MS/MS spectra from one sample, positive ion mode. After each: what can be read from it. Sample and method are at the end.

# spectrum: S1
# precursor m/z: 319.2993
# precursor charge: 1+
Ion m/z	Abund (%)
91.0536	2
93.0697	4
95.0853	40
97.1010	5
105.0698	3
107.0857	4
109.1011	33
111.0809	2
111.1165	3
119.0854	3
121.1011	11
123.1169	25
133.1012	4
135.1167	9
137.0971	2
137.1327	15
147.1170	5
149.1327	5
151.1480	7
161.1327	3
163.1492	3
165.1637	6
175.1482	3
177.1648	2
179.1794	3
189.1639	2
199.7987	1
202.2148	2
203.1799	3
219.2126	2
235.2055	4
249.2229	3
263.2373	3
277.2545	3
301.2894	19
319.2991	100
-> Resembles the [M+H-H2O]+ spectrum of FA 18:2 (m/z 263.2369); the precursor differs by +C4H8. Ion formula C22H39O+. Suggests C4H8 more (longer chain). The scaffold is a hypothesis. Retention 31.5 min.
Annotated peaks: 319.2991 = C22H39O+ (precursor) | 301.2894 = C22H37+ (H2O lost) | 263.2373 = C18H31O+ (C4H8 lost) | 203.1799 = C15H23+ | 189.1639 = C14H21+ | 179.1794 = C13H23+ | 177.1648 = C13H21+ | 175.1482 = C13H19+ | 165.1637 = C12H21+ | 161.1327 = C12H17+ | 151.1480 = C11H19+ | 149.1327 = C11H17+ | 147.1170 = C11H15+ | 137.1327 = C10H17+ | 137.0971 = C9H13O+ | 135.1167 = C10H15+ | 133.1012 = C10H13+ | 123.1169 = C9H15+ | 121.1011 = C9H13+ | 119.0854 = C9H11+ | 111.1165 = C8H15+ | 111.0809 = C7H11O+ | 109.1011 = C8H13+ | 107.0857 = C8H11+ | 105.0698 = C8H9+ | 97.1010 = C7H13+ | 95.0853 = C7H11+ | 93.0697 = C7H9+ | 91.0536 = C7H7+

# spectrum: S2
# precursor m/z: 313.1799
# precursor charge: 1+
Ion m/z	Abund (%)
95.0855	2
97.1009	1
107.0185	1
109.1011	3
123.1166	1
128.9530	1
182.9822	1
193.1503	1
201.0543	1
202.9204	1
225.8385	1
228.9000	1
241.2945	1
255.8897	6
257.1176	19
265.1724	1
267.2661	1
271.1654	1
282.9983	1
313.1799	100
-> Composition C20H25O3+; not identified further. Retention 33.0 min.
Annotated peaks: 313.1799 = C20H25O3+ (precursor) | 257.1176 = C16H17O3+ (C4H8 lost) | 201.0543 = C12H9O3+ | 123.1166 = C9H15+ | 109.1011 = C8H13+ | 97.1009 = C7H13+ | 95.0855 = C7H11+

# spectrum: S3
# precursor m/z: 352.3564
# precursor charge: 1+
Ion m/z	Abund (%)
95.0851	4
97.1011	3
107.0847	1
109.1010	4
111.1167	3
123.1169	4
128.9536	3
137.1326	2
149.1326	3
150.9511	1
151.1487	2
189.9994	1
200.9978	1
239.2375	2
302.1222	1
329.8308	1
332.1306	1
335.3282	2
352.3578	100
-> Composition C23H46NO+; not identified further. Retention 35.4 min.
Annotated peaks: 352.3578 = C23H46NO+ (precursor) | 239.2375 = C16H31O+ | 151.1487 = C11H19+ | 149.1326 = C11H17+ | 137.1326 = C10H17+ | 123.1169 = C9H15+ | 111.1167 = C8H15+ | 109.1010 = C8H13+ | 107.0847 = C8H11+ | 97.1011 = C7H13+ | 95.0851 = C7H11+

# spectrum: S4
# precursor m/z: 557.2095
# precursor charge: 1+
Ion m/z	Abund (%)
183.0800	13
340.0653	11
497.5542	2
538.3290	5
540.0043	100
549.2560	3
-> No confident match or formula. Retention 31.1 min.

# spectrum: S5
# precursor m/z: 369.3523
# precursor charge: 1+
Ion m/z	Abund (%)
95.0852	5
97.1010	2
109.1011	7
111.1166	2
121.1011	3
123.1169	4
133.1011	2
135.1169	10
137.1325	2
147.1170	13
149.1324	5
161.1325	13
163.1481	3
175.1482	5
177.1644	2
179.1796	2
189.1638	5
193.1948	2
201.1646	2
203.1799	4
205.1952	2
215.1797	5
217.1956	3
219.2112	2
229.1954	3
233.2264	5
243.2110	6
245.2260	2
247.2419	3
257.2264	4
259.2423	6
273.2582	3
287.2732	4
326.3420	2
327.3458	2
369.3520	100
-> Composition C27H45+; not identified further. Class: Steroids and steroid derivatives. Retention 34.4 min.
Annotated peaks: 369.3520 = C27H45+ (precursor) | 287.2732 = C21H35+ (C6H10 lost) | 273.2582 = C20H33+ (C7H12 lost) | 259.2423 = C19H31+ | 257.2264 = C19H29+ | 247.2419 = C18H31+ | 245.2260 = C18H29+ | 243.2110 = C18H27+ | 233.2264 = C17H29+ | 229.1954 = C17H25+ | 219.2112 = C16H27+ | 217.1956 = C16H25+ | 215.1797 = C16H23+ | 205.1952 = C15H25+ | 203.1799 = C15H23+ | 201.1646 = C15H21+ | 193.1948 = C14H25+ | 189.1638 = C14H21+ | 179.1796 = C13H23+ | 177.1644 = C13H21+ | 175.1482 = C13H19+ | 163.1481 = C12H19+ | 161.1325 = C12H17+ | 149.1324 = C11H17+ | 147.1170 = C11H15+ | 137.1325 = C10H17+ | 135.1169 = C10H15+ | 133.1011 = C10H13+ | 123.1169 = C9H15+ | 121.1011 = C9H13+ | 111.1166 = C8H15+ | 109.1011 = C8H13+ | 97.1010 = C7H13+ | 95.0852 = C7H11+

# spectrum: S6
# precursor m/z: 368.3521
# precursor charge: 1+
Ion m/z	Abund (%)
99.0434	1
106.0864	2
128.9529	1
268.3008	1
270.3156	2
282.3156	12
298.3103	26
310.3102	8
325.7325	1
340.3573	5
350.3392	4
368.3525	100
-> Composition C23H46NO2+; not identified further. Retention 33.5 min.
Annotated peaks: 368.3525 = C23H46NO2+ (precursor) | 340.3573 = C22H46NO+ (CO lost) | 310.3102 = C20H40NO+ (C3H6O lost) | 298.3103 = C19H40NO+ (C4H6O lost) | 282.3156 = C19H40N+ (C4H6O2 lost) | 270.3156 = C18H40N+ (C5H6O2 lost) | 106.0864 = C4H12NO2+

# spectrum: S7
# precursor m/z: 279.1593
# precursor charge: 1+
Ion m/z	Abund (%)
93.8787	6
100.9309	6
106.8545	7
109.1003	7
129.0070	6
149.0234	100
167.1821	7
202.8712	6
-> Ion C16H23O4+, likely [M+H]+ of C16H22O4; structure open. Class: Benzene and substituted derivatives. Retention 33.1 min.
Annotated peaks: 149.0234 = C8H5O3+ | 109.1003 = C8H13+
Chance of each structure for C16H22O4 [M+H]+: Dibutyl phthalate, CCCCOC(=O)c1ccccc1C(=O)OCCCC (0.30) | Diisobutyl phthalate, CC(C)COC(=O)c1ccccc1C(=O)OCC(C)C (0.08) | Octyl hydrogen phthalate, CCCCCCCCOC(=O)c1ccccc1C(=O)O (0.07) | other (0.55)

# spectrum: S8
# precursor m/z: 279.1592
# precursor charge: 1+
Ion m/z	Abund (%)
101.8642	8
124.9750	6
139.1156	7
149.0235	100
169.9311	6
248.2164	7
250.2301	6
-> Ion C16H23O4+, likely [M+H]+ of C16H22O4; structure open. Class: Benzene and substituted derivatives. Retention 34.1 min.
Annotated peaks: 149.0235 = C8H5O3+
Chance of each structure for C16H22O4 [M+H]+: Dibutyl phthalate, CCCCOC(=O)c1ccccc1C(=O)OCCCC (0.30) | Diisobutyl phthalate, CC(C)COC(=O)c1ccccc1C(=O)OCC(C)C (0.06) | Octyl hydrogen phthalate, CCCCCCCCOC(=O)c1ccccc1C(=O)O (0.05) | other (0.59)

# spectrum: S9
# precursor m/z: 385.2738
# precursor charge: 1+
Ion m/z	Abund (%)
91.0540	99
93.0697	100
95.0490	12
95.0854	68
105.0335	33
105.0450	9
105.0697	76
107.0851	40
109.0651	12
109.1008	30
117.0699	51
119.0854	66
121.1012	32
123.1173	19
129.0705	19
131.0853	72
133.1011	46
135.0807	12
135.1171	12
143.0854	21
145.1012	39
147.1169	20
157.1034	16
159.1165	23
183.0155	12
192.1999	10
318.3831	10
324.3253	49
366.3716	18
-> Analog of 7-ethenyl-1,4a,7-trimethyl-6-oxo-2,3,4,8,8a,9,10,10a-octahydrophenanthrene-1-carboxylic acid (C=CC1(C)CC2CCC3C(C)(C(=O)O)CCCC3(C)C2=CC1=O); mass difference +68.0626, +C5H8. Likely C25H36O3, observed as [M+H]+. The link is tentative. Retention 34.0 min.
Annotated peaks: 159.1165 = C12H15+ | 147.1169 = C11H15+ | 145.1012 = C11H13+ | 143.0854 = C11H11+ | 135.1171 = C10H15+ | 135.0807 = C9H11O+ | 133.1011 = C10H13+ | 131.0853 = C10H11+ | 129.0705 = C10H9+ | 123.1173 = C9H15+ | 121.1012 = C9H13+ | 119.0854 = C9H11+ | 117.0699 = C9H9+ | 109.1008 = C8H13+ | 109.0651 = C7H9O+ | 107.0851 = C8H11+ | 105.0697 = C8H9+ | 95.0854 = C7H11+ | 95.0490 = C6H7O+ | 93.0697 = C7H9+ | 91.0540 = C7H7+

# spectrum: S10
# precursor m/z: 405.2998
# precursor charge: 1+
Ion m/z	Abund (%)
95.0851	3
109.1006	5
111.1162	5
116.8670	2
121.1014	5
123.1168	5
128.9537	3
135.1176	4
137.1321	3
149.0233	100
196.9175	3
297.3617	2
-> Best ion formula, uncertain: C25H41O4+. Class: Benzene and substituted derivatives. Retention 34.6 min.
Annotated peaks: 149.0233 = C8H5O3+ | 135.1176 = C10H15+ | 123.1168 = C9H15+ | 121.1014 = C9H13+ | 111.1162 = C8H15+ | 109.1006 = C8H13+

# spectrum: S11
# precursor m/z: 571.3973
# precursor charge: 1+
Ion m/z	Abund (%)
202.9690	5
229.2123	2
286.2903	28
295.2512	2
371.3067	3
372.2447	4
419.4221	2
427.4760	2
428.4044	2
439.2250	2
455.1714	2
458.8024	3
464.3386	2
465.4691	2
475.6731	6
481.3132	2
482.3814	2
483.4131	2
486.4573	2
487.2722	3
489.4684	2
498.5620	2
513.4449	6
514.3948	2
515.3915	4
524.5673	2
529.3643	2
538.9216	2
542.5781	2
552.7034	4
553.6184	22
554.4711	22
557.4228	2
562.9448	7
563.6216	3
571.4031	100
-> Unknown. Retention 34.1 min.

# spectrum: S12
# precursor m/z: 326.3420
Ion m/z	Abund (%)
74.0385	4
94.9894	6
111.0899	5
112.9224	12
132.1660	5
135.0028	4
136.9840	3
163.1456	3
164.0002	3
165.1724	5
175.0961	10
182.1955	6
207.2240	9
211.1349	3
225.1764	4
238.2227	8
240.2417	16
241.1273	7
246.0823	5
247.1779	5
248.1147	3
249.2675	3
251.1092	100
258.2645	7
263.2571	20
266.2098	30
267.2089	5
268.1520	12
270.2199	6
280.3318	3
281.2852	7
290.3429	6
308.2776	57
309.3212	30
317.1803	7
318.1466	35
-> No confident match or formula. Retention 34.9 min.

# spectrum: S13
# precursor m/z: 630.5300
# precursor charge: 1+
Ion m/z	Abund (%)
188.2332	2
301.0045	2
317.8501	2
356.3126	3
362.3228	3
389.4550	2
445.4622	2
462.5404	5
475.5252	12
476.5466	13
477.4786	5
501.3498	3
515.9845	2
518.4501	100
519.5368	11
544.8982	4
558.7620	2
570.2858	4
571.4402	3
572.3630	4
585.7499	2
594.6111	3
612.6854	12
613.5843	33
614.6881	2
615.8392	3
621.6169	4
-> No confident match or formula. Retention 33.2 min.

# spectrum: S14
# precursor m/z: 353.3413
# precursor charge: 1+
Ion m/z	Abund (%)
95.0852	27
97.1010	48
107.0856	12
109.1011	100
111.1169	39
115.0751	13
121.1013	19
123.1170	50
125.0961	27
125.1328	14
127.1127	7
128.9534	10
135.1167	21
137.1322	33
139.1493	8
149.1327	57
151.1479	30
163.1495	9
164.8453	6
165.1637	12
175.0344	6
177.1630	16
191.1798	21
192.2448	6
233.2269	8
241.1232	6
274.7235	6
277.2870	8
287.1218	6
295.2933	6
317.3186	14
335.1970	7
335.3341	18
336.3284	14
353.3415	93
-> Ion C23H45O2+, likely [M+H]+ of C23H44O2; structure open. Retention 32.7 min.
Annotated peaks: 353.3415 = C23H45O2+ (precursor) | 317.3186 = C23H41+ (2 H2O lost) | 191.1798 = C14H23+ | 177.1630 = C13H21+ | 165.1637 = C12H21+ | 151.1479 = C11H19+ | 149.1327 = C11H17+ | 137.1322 = C10H17+ | 135.1167 = C10H15+ | 127.1127 = C8H15O+ | 125.1328 = C9H17+ | 125.0961 = C8H13O+ | 123.1170 = C9H15+ | 121.1013 = C9H13+ | 115.0751 = C6H11O2+ | 111.1169 = C8H15+ | 109.1011 = C8H13+ | 107.0856 = C8H11+ | 97.1010 = C7H13+ | 95.0852 = C7H11+

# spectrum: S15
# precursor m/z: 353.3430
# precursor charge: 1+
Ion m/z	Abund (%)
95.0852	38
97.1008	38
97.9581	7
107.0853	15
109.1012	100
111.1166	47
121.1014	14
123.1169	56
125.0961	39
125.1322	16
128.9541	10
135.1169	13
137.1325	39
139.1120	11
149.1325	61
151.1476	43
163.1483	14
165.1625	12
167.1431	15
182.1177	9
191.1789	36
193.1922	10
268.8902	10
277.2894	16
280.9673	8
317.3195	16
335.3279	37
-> Ion C23H45O2+, likely [M+H]+ of C23H44O2; structure open. Retention 33.7 min.
Annotated peaks: 317.3195 = C23H41+ (2 H2O lost) | 277.2894 = C20H37+ (C3H8O2 lost) | 191.1789 = C14H23+ | 167.1431 = C11H19O+ | 163.1483 = C12H19+ | 151.1476 = C11H19+ | 149.1325 = C11H17+ | 139.1120 = C9H15O+ | 137.1325 = C10H17+ | 135.1169 = C10H15+ | 125.1322 = C9H17+ | 125.0961 = C8H13O+ | 123.1169 = C9H15+ | 121.1014 = C9H13+ | 111.1166 = C8H15+ | 109.1012 = C8H13+ | 107.0853 = C8H11+ | 97.1008 = C7H13+ | 95.0852 = C7H11+

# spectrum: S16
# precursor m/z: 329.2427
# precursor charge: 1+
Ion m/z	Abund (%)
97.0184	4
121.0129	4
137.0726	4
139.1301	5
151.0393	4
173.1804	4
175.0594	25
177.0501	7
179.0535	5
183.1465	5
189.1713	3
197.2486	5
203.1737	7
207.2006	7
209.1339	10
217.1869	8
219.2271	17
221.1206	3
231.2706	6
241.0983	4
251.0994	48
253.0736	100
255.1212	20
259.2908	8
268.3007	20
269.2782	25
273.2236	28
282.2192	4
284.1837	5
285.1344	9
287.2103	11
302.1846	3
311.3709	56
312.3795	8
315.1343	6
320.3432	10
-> Unknown. Retention 31.6 min.

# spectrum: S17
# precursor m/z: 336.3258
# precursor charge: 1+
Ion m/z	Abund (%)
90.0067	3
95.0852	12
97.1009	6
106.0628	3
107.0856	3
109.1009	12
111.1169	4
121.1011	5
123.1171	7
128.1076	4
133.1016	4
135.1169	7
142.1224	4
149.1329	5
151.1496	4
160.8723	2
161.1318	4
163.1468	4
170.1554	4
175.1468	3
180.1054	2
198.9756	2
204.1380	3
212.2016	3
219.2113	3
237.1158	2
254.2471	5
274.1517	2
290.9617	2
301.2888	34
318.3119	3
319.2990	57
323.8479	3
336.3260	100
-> Composition C22H42NO+; not identified further. Retention 33.0 min.
Annotated peaks: 336.3260 = C22H42NO+ (precursor) | 319.2990 = C22H39O+ (NH3 lost) | 301.2888 = C22H37+ (H2O + NH3 lost) | 254.2471 = C16H32NO+ (C6H10 lost) | 219.2113 = C16H27+ | 212.2016 = C13H26NO+ | 161.1318 = C12H17+ | 149.1329 = C11H17+ | 142.1224 = C8H16NO+ | 135.1169 = C10H15+ | 133.1016 = C10H13+ | 128.1076 = C7H14NO+ | 123.1171 = C9H15+ | 121.1011 = C9H13+ | 111.1169 = C8H15+ | 109.1009 = C8H13+ | 107.0856 = C8H11+ | 97.1009 = C7H13+ | 95.0852 = C7H11+

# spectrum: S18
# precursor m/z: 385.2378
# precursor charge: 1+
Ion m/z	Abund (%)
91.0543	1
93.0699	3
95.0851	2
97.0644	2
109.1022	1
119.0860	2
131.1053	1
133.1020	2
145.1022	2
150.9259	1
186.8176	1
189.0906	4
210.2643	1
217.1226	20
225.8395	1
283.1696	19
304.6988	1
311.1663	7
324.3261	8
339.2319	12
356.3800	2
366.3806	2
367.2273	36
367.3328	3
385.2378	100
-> Composition C24H33O4+; not identified further. Retention 32.6 min.
Annotated peaks: 385.2378 = C24H33O4+ (precursor) | 367.2273 = C24H31O3+ (H2O lost) | 339.2319 = C23H31O2+ (CH2O2 lost) | 283.1696 = C19H23O2+ | 217.1226 = C14H17O2+ | 189.0906 = C12H13O2+ | 133.1020 = C10H13+ | 119.0860 = C9H11+ | 97.0644 = C6H9O+ | 95.0851 = C7H11+ | 93.0699 = C7H9+

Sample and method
Sample origin: Homo sapiens
Instrument: LTQ Orbitrap Velos
Treatment: icMERS-CoV infection
Method: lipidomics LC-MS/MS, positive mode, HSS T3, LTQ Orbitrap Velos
Time: 0 h
Material: primary lung fibroblasts
Study: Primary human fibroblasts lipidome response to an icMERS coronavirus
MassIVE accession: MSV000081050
